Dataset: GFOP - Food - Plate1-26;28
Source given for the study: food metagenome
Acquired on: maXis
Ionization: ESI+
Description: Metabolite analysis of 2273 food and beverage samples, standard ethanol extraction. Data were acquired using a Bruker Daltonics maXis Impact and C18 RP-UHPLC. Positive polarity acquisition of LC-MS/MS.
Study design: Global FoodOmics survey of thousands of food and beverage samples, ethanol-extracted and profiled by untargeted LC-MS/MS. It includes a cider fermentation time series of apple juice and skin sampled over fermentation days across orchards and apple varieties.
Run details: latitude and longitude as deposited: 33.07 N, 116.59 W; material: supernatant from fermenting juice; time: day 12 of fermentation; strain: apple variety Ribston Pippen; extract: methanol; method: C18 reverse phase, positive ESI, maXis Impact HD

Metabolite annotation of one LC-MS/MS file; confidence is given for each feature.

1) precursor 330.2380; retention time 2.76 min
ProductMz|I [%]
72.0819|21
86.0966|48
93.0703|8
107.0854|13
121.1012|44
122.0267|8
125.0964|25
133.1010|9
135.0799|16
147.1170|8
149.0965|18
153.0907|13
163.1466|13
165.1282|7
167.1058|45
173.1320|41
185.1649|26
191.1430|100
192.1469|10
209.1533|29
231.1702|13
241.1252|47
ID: Likely formula C16H31N3O4 ([M+H]+, ion C16H32N3O4+). (p = 0.99).
Assigned peaks: 86.0966 C5H12N+; 93.0703 C7H9+; 107.0854 C8H11+; 121.1012 C9H13+; 125.0964 C8H13O+; 133.1010 C10H13+ loss of C6H19N3O4; 135.0799 C9H11O+ loss of C7H21N3O3; 147.1170 C11H15+ loss of C5H17N3O4; 149.0965 C10H13O+ loss of C6H19N3O3; 153.0907 C9H13O2+ loss of C7H19N3O2; 167.1058 C10H15O2+ loss of C6H17N3O2; 173.1320 C13H17+ loss of C3H15N3O4; 185.1649 C10H21N2O+ loss of C6H11NO3; 191.1430 C13H19O+ loss of C3H13N3O3; 209.1533 C13H21O2+ loss of C3H11N3O2; 231.1702 C11H23N2O3+ loss of C5H9NO
Structure candidates for C16H31N3O4 [M+H]+, most likely first: 11% Leu-Val-Val, CC(C)CC(N)C(=O)NC(C(=O)NC(C(=O)O)C(C)C)C(C)C; 89% other

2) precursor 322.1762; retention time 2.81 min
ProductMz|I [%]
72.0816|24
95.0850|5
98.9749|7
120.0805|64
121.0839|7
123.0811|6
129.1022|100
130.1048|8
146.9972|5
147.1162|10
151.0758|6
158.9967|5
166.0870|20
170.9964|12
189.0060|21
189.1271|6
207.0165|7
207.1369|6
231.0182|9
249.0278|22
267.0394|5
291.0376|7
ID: Likely formula C16H23N3O4 ([M+H]+, ion C16H24N3O4+). (p = 0.99).
Assigned peaks: 72.0816 C4H10N+; 95.0850 C7H11+; 123.0811 C8H11O+ loss of C8H13N3O3; 129.1022 C6H13N2O+ loss of C10H11NO3; 147.1162 C11H15+ loss of C5H9N3O4; 151.0758 C9H11O2+ loss of C7H13N3O2; 166.0870 C9H12NO2+ loss of C7H12N2O2; 189.1271 C13H17O+ loss of C3H7N3O3; 207.1369 C13H19O2+ loss of C3H5N3O2

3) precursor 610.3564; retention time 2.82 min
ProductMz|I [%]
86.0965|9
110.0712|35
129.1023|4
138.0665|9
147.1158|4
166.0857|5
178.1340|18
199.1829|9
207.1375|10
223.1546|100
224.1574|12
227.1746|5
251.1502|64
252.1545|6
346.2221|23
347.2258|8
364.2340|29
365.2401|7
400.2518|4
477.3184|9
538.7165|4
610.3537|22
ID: Likely formula C28H47N7O8 ([M+H]+, ion C28H48N7O8+). (p = 0.98).
Assigned peaks: 86.0965 C5H12N+; 110.0712 C5H8N3+; 129.1023 C6H13N2O+; 138.0665 C6H8N3O+; 147.1158 C11H15+; 166.0857 C9H12NO2+; 178.1340 C10H16N3+; 207.1375 C13H19O2+; 227.1746 C12H23N2O2+; 251.1502 C12H19N4O2+; 400.2518 C13H34N7O7+; 610.3537 C28H48N7O8+ precursor

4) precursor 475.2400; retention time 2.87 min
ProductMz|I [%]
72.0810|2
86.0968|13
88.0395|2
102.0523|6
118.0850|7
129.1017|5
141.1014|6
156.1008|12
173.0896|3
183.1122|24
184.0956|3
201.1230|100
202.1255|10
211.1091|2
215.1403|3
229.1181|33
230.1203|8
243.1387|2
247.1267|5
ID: Composition C20H35N4O9+; not identified further. Likely class: Polypeptides. (p = 0.98).
Assigned peaks: 86.0968 C5H12N+; 129.1017 C6H13N2O+; 141.1014 C7H13N2O+; 156.1008 C8H14NO2+; 183.1122 C9H15N2O2+; 201.1230 C9H17N2O3+; 229.1181 C10H17N2O4+

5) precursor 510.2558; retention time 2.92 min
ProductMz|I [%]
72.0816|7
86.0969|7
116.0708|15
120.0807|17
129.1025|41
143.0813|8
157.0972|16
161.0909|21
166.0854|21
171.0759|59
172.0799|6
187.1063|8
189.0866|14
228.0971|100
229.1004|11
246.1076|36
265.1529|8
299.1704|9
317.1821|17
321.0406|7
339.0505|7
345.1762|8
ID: Likely formula C23H35N5O8 ([M+H]+, ion C23H36N5O8+). Likely class: Polypeptides. (p = 0.94).
Assigned peaks: 72.0816 C4H10N+; 86.0969 C5H12N+; 116.0708 C5H10NO2+; 129.1025 C6H13N2O+; 143.0813 C6H11N2O2+; 157.0972 C7H13N2O2+; 166.0854 C9H12NO2+; 171.0759 C7H11N2O3+; 189.0866 C7H13N2O4+; 228.0971 C9H14N3O4+; 246.1076 C9H16N3O5+; 317.1821 C13H25N4O5+ loss of C10H11NO3; 345.1762 C14H25N4O6+ loss of C9H11NO2
Structure candidates for C23H35N5O8 [M+H]+, most likely first: 15% CC(C)C(NC(=O)CNC(=O)C(NC(=O)C(N)CO)C(C)O)C(=O)NC(Cc1ccccc1)C(=O)O (in silico); 85% other

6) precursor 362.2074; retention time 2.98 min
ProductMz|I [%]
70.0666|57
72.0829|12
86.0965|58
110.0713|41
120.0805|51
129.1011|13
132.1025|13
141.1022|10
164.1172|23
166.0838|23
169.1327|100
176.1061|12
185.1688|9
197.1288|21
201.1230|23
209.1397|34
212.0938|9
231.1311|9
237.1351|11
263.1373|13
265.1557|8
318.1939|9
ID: Likely formula C19H27N3O4 ([M+H]+, ion C19H28N3O4+). (p = 0.91).
Assigned peaks: 86.0965 C5H12N+; 110.0713 C5H8N3+; 129.1011 C6H13N2O+; 132.1025 C6H14NO2+; 141.1022 C7H13N2O+; 164.1172 C9H14N3+ loss of C10H14O4; 169.1327 C9H17N2O+ loss of C10H11NO3; 176.1061 C11H14NO+ loss of C8H14N2O3; 197.1288 C10H17N2O2+ loss of C9H11NO2; 201.1230 C9H17N2O3+ loss of C10H11NO; 209.1397 C12H19NO2+•; 237.1351 C13H19NO3+•; 263.1373 C14H19N2O3+ loss of C5H9NO; 265.1557 C14H21N2O3+ loss of C5H7NO
Structure candidates for C19H27N3O4 [M+H]+, most likely first: 53% Pro-Val-Phe, CC(C)C(NC(=O)C1CCCN1)C(=O)NC(Cc1ccccc1)C(=O)O; 47% other

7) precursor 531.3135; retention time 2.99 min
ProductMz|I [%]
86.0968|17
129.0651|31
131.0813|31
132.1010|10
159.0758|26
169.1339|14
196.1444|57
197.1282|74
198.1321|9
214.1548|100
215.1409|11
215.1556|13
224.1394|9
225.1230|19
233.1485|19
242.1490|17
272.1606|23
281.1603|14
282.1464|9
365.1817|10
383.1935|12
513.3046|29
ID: Likely formula C23H42N6O8 ([M+H]+, ion C23H43N6O8+). (p = 0.97).
Assigned peaks: 86.0968 C5H12N+; 129.0651 C5H9N2O2+; 131.0813 C5H11N2O2+; 132.1010 C6H14NO2+; 159.0758 C6H11N2O3+; 169.1339 C9H17N2O+; 196.1444 C10H18N3O+; 197.1282 C10H17N2O2+; 214.1548 C10H20N3O2+; 215.1409 C13H17N3+•; 224.1394 C11H18N3O2+; 225.1230 C11H17N2O3+; 233.1485 C10H21N2O4+; 242.1490 C11H20N3O3+; 272.1606 C12H22N3O4+; 365.1817 C19H27NO6+•; 513.3046 C23H41N6O7+ loss of H2O

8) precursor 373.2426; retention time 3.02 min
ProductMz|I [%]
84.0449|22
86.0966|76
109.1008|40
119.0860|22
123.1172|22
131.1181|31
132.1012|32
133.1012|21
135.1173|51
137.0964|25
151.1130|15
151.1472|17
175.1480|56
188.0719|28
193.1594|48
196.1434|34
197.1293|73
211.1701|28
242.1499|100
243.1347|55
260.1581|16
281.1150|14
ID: Likely formula C17H32N4O5 ([M+H]+, ion C17H33N4O5+). (p = 0.94).
Assigned peaks: 84.0449 C4H6NO+; 86.0966 C5H12N+; 109.1008 C8H13+; 119.0860 C9H11+; 123.1172 C9H15+; 131.1181 C6H15N2O+; 132.1012 C6H14NO2+; 133.1012 C10H13+; 135.1173 C10H15+; 137.0964 C9H13O+; 151.1472 C11H19+; 175.1480 C13H19+ loss of C4H14N4O5; 193.1594 C13H21O+ loss of C4H12N4O4; 196.1434 C10H18N3O+ loss of C7H15NO4; 197.1293 C10H17N2O2+ loss of C7H16N2O3; 211.1701 C13H23O2+ loss of C4H10N4O3; 242.1499 C11H20N3O3+ loss of C6H13NO2; 243.1347 C11H19N2O4+ loss of C6H14N2O

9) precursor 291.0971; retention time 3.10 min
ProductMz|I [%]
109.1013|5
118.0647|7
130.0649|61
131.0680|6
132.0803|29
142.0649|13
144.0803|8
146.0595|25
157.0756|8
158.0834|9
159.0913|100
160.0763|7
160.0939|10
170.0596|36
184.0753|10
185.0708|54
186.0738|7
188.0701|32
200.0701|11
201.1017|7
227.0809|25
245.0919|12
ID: Composition C14H15N2O5+; not identified further. Likely class: Carboxylic acids and derivatives. (p = 1.00).
Assigned peaks: 118.0647 C8H8N+ loss of C6H7NO5; 130.0649 C9H8N+ loss of C5H7NO5; 132.0803 C9H10N+ loss of C5H5NO5; 142.0649 C10H8N+ loss of C4H7NO5; 144.0803 C10H10N+ loss of C4H5NO5; 146.0595 C9H8NO+ loss of C5H7NO4; 157.0756 C10H9N2+ loss of C4H6O5; 159.0913 C10H11N2+ loss of C4H4O5; 160.0763 C10H10NO+ loss of C4H5NO4; 170.0596 C11H8NO+ loss of C3H7NO4; 184.0753 C12H10NO+ loss of C2H5NO4; 185.0708 C11H9N2O+ loss of C3H6O4; 188.0701 C11H10NO2+ loss of C3H5NO3; 200.0701 C12H10NO2+ loss of C2H5NO3; 201.1017 C12H13N2O+ loss of C2H2O4; 227.0809 C13H11N2O2+ loss of CH2O2 + H2O; 245.0919 C13H13N2O3+ loss of CH2O2

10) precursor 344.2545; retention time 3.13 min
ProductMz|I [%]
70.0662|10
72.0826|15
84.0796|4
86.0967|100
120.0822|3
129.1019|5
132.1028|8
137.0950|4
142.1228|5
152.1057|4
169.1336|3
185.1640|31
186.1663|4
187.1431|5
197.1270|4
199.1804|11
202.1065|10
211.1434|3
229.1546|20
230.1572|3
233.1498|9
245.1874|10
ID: Likely formula C17H33N3O4 ([M+H]+, ion C17H34N3O4+). Likely class: Polypeptides. (p = 0.95).
Assigned peaks: 86.0967 C5H12N+; 129.1019 C6H13N2O+; 142.1228 C8H16NO+; 185.1640 C10H21N2O+ loss of C7H13NO3; 187.1431 C9H19N2O2+ loss of C8H15NO2; 197.1270 C10H17N2O2+ loss of C7H17NO2; 199.1804 C11H23N2O+ loss of C6H11NO3; 202.1065 C9H16NO4+ loss of C8H18N2; 229.1546 C11H21N2O3+ loss of C6H13NO; 233.1498 C10H21N2O4+ loss of C7H13N; 245.1874 C15H23N3+•

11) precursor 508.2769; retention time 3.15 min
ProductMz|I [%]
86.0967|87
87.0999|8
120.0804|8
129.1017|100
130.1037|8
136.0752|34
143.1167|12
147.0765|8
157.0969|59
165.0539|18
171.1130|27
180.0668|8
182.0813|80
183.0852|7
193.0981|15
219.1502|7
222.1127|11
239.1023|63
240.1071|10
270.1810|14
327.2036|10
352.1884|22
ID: Likely formula C24H37N5O7 ([M+H]+, ion C24H38N5O7+). Likely class: Polypeptides. (p = 0.98).
Assigned peaks: 86.0967 C5H12N+; 129.1017 C6H13N2O+; 136.0752 C8H10NO+; 147.0765 C5H11N2O3+; 157.0969 C7H13N2O2+; 165.0539 C9H9O3+; 171.1130 C8H15N2O2+; 182.0813 C9H12NO3+; 219.1502 C13H19N2O+; 222.1127 C12H16NO3+; 239.1023 C11H15N2O4+; 270.1810 C13H24N3O3+; 352.1884 C22H26NO3+ loss of C2H12N4O4

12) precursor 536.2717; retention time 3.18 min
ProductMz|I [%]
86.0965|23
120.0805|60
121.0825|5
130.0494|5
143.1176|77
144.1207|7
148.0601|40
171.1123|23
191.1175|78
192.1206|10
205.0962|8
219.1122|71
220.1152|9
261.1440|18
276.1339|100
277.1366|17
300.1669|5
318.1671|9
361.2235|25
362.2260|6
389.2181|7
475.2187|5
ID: Likely formula C25H37N5O8 ([M+H]+, ion C25H38N5O8+). (p = 1.00).
Assigned peaks: 86.0965 C5H12N+; 130.0494 C5H8NO3+; 143.1176 C7H15N2O+; 148.0601 C5H10NO4+; 171.1123 C8H15N2O2+; 191.1175 C11H15N2O+; 205.0962 C11H13N2O2+; 219.1122 C12H15N2O2+; 261.1440 C11H21N2O5+; 276.1339 C14H18N3O3+; 300.1669 C12H22N5O4+; 475.2187 C23H31N4O7+ loss of C2H7NO
Structure candidates for C25H37N5O8 [M+H]+, most likely first: 6% CC(C)CC(NC(=O)CNC(=O)C(Cc1ccccc1)NC(=O)C(C)N)C(=O)NC(CCC(=O)O)C(=O)O (in silico); 5% CCC(C)C(NC(=O)CNC(=O)C(Cc1ccccc1)NC(=O)C(C)N)C(=O)NC(CCC(=O)O)C(=O)O (in silico); 89% other

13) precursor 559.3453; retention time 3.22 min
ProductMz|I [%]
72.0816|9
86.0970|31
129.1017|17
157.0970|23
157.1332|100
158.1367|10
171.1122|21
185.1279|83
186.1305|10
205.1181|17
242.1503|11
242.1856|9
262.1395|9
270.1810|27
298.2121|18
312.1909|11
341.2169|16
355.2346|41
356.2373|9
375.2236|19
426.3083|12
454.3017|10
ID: Likely formula C25H46N6O8 ([M+H]+, ion C25H47N6O8+). Likely class: Polypeptides. (p = 0.98).
Assigned peaks: 72.0816 C4H10N+; 86.0970 C5H12N+; 129.1017 C6H13N2O+; 157.0970 C7H13N2O2+; 157.1332 C8H17N2O+; 171.1122 C8H15N2O2+; 185.1279 C9H17N2O2+; 205.1181 C8H17N2O4+; 242.1503 C11H20N3O3+; 242.1856 C12H24N3O2+; 262.1395 C10H20N3O5+; 270.1810 C13H24N3O3+; 298.2121 C15H28N3O3+; 312.1909 C15H26N3O4+; 355.2346 C17H31N4O4+; 375.2236 C16H31N4O6+ loss of C9H16N2O2; 454.3017 C22H40N5O5+ loss of C3H7NO3

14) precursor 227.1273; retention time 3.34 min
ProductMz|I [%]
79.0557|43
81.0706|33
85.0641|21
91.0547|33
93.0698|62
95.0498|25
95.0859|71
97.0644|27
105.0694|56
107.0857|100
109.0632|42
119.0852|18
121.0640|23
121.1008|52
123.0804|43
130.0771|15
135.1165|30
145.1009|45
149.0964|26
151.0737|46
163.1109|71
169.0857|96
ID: Likely formula C12H18O4 ([M+H]+, ion C12H19O4+). (p = 0.88).
Assigned peaks: 81.0706 C6H9+ loss of C6H10O4; 85.0641 C5H9O+ loss of C7H10O3; 91.0547 C7H7+ loss of C5H12O4; 93.0698 C7H9+ loss of C5H10O4; 95.0498 C6H7O+ loss of C6H12O3; 95.0859 C7H11+ loss of C5H8O4; 97.0644 C6H9O+ loss of C6H10O3; 105.0694 C8H9+ loss of C4H10O4; 107.0857 C8H11+ loss of C4H8O4; 119.0852 C9H11+ loss of C3H8O4; 121.0640 C8H9O+ loss of C4H10O3; 121.1008 C9H13+ loss of C3H6O4; 123.0804 C8H11O+ loss of C4H8O3; 130.0771 C10H10+•; 135.1165 C10H15+ loss of C2H4O4; 145.1009 C11H13+ loss of CH6O4; 149.0964 C10H13O+ loss of C2H6O3; 163.1109 C11H15O+ loss of CH2O2 + H2O; 169.0857 C9H13O3+ loss of C3H6O

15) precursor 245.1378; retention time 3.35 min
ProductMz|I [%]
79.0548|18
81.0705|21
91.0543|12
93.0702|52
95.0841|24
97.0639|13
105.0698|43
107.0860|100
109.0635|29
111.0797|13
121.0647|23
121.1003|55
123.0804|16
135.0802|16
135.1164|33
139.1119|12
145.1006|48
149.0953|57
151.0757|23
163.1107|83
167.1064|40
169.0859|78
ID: Likely formula C12H20O5 ([M+H]+, ion C12H21O5+). (p = 0.95).
Assigned peaks: 79.0548 C6H7+ loss of C6H14O5; 81.0705 C6H9+ loss of C6H12O5; 91.0543 C7H7+ loss of C5H14O5; 93.0702 C7H9+ loss of C5H12O5; 97.0639 C6H9O+ loss of C6H12O4; 105.0698 C8H9+ loss of C4H12O5; 107.0860 C8H11+ loss of C4H10O5; 111.0797 C7H11O+ loss of C5H10O4; 121.0647 C8H9O+ loss of C4H12O4; 121.1003 C9H13+ loss of C3H8O5; 123.0804 C8H11O+ loss of C4H10O4; 135.0802 C9H11O+ loss of C3H10O4; 135.1164 C10H15+ loss of C2H6O5; 139.1119 C9H15O+ loss of C3H6O4; 145.1006 C11H13+ loss of CH8O5; 149.0953 C10H13O+ loss of C2H8O4; 151.0757 C9H11O2+ loss of C3H10O3; 163.1107 C11H15O+ loss of CH6O4; 167.1064 C10H15O2+ loss of C2H6O3; 169.0859 C9H13O3+ loss of C3H8O2

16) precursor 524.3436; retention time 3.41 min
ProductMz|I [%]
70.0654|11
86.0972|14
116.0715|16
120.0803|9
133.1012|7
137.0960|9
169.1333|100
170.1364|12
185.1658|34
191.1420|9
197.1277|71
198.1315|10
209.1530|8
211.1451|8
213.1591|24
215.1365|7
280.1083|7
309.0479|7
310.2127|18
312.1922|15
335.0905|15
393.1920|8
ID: Likely formula C26H45N5O6 ([M+H]+, ion C26H46N5O6+). Likely class: Polypeptides. (p = 0.95).
Assigned peaks: 70.0654 C4H8N+; 86.0972 C5H12N+; 133.1012 C10H13+; 137.0960 C9H13O+; 169.1333 C9H17N2O+; 191.1420 C13H19O+; 197.1277 C10H17N2O2+; 209.1530 C13H21O2+; 213.1591 C11H21N2O2+; 280.1083 C16H14N3O2+; 310.2127 C16H28N3O3+; 312.1922 C15H26N3O4+
Structure candidates for C26H45N5O6 [M+H]+, most likely first: 45% CC(C)CC(NC(=O)C(N)C(C)C)C(=O)N1CCCC1C(=O)NC(C(=O)N1CCCC1C(=O)O)C(C)C; 5% CCC(C)C(NC(=O)C(N)C(C)C)C(=O)N1CCCC1C(=O)NC(C(=O)N1CCCC1C(=O)O)C(C)C (in silico); 50% other

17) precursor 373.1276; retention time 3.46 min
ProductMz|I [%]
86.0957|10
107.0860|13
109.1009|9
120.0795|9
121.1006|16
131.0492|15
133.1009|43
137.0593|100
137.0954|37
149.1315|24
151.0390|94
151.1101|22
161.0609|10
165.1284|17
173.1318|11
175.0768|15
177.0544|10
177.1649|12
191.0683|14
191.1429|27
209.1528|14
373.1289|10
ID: Likely formula C20H20O7 ([M+H]+, ion C20H21O7+). (p = 0.96).
Assigned peaks: 107.0860 C8H11+; 109.1009 C8H13+; 121.1006 C9H13+; 131.0492 C9H7O+; 133.1009 C10H13+; 137.0593 C8H9O2+; 137.0954 C9H13O+; 151.0390 C8H7O3+; 173.1318 C13H17+ loss of C7H4O7; 177.0544 C10H9O3+ loss of C10H12O4; 373.1289 C20H21O7+ precursor
Structure candidates for C20H20O7 [M+H]+, most likely first: 10% COc1cc(C2OC(=O)C3C(c4ccc(O)c(OC)c4)OCC23)ccc1O; 6% COc1cc(C2OC(c3ccc(O)c(OC)c3)C3C(=O)OCC23)ccc1O; 6% COc1cc(CC2C(=O)OCC2C(=O)c2ccc(O)c(OC)c2)ccc1O; 78% other

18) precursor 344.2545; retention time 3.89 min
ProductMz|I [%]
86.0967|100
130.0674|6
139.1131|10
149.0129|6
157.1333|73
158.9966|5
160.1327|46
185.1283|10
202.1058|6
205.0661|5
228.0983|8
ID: Likely formula C17H33N3O4 ([M+H]+, ion C17H34N3O4+). (p = 0.98).
Assigned peaks: 86.0967 C5H12N+; 157.1333 C8H17N2O+ loss of C9H17NO3; 160.1327 C8H18NO2+ loss of C9H16N2O2; 185.1283 C9H17N2O2+ loss of C8H17NO2

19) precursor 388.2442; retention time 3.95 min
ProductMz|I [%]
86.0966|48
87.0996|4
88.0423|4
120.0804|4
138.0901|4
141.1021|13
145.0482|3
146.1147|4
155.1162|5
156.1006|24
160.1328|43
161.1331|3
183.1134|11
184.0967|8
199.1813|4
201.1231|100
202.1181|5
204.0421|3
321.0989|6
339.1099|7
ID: Likely formula C18H33N3O6 ([M+H]+, ion C18H34N3O6+). Likely class: Polypeptides. (p = 0.98).
Assigned peaks: 86.0966 C5H12N+; 138.0901 C8H12NO+; 141.1021 C7H13N2O+; 160.1328 C8H18NO2+; 183.1134 C9H15N2O2+; 184.0967 C9H14NO3+; 201.1231 C9H17N2O3+ loss of C9H17NO3; 202.1181 C8H16N3O3+ loss of C10H18O3

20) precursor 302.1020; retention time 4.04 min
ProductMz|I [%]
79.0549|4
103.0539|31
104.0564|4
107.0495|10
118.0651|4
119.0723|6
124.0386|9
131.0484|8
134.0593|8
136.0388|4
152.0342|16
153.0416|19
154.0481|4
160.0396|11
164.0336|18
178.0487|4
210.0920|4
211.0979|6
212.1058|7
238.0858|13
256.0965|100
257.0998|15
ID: Likely formula C16H15NO5 ([M+H]+, ion C16H16NO5+). Likely class: Carboxylic acids and derivatives. (p = 0.98).
Assigned peaks: 103.0539 C8H7+ loss of C8H9NO5; 107.0495 C7H7O+ loss of C9H9NO4; 124.0386 C6H6NO2+ loss of C10H10O3; 131.0484 C9H7O+ loss of C7H9NO4; 134.0593 C8H8NO+ loss of C8H8O4; 136.0388 C7H6NO2+ loss of C9H10O3; 152.0342 C7H6NO3+ loss of C9H10O2; 153.0416 C7H7NO3+•; 160.0396 C9H6NO2+ loss of C7H10O3; 164.0336 C8H6NO3+ loss of C8H10O2; 210.0920 C14H12NO+ loss of C2H4O4; 212.1058 C14H14NO+ loss of C2H2O4; 238.0858 C15H12NO2+ loss of CH2O2 + H2O; 256.0965 C15H14NO3+ loss of CH2O2
Structure candidates for C16H15NO5 [M+H]+, most likely first: 14% O=C(O)c1ccc(O)c(NC(Cc2ccccc2)C(=O)O)c1; 86% other

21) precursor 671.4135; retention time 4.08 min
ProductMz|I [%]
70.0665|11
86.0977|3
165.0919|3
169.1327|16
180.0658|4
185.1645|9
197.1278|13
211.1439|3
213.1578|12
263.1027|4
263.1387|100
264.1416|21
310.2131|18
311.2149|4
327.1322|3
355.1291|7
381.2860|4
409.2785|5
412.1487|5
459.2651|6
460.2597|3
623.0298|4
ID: Likely formula C35H54N6O7 ([M+H]+, ion C35H55N6O7+). (p = 0.97).
Assigned peaks: 169.1327 C9H17N2O+; 185.1645 C10H21N2O+; 197.1278 C10H17N2O2+; 263.1387 C14H19N2O3+; 310.2131 C16H28N3O3+; 412.1487 C21H22N3O6+

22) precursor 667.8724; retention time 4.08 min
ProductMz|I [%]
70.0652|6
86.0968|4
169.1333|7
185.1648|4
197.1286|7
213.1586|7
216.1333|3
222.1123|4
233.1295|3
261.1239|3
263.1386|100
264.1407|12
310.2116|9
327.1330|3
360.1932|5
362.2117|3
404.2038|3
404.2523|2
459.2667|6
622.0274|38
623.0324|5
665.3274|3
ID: No annotation.

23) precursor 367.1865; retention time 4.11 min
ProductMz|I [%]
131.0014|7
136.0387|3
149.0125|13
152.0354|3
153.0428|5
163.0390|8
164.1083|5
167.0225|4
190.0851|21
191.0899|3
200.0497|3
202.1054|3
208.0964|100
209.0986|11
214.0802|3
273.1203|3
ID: No annotation.

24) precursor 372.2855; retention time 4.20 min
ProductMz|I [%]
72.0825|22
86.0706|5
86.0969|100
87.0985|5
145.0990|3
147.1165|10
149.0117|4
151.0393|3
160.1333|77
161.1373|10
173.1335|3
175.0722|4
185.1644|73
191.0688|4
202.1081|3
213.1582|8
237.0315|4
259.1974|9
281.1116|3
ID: Likely formula C19H37N3O4 ([M+H]+, ion C19H38N3O4+). Likely class: Polypeptides. (p = 0.96).
Assigned peaks: 86.0706 C3H8N3+; 86.0969 C5H12N+; 147.1165 C11H15+; 160.1333 C8H18NO2+; 185.1644 C10H21N2O+ loss of C9H17NO3; 213.1582 C11H21N2O2+ loss of C8H17NO2

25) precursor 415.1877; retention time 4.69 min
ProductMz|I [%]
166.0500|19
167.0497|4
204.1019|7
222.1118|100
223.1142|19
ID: Likely formula C22H26N2O6 ([M+H]+, ion C22H27N2O6+). Likely class: Carboxylic acids and derivatives. (p = 0.99).
Assigned peaks: 166.0500 C8H8NO3+; 167.0497 C12H7O+; 204.1019 C12H14NO2+; 222.1118 C12H16NO3+ loss of C10H11NO3
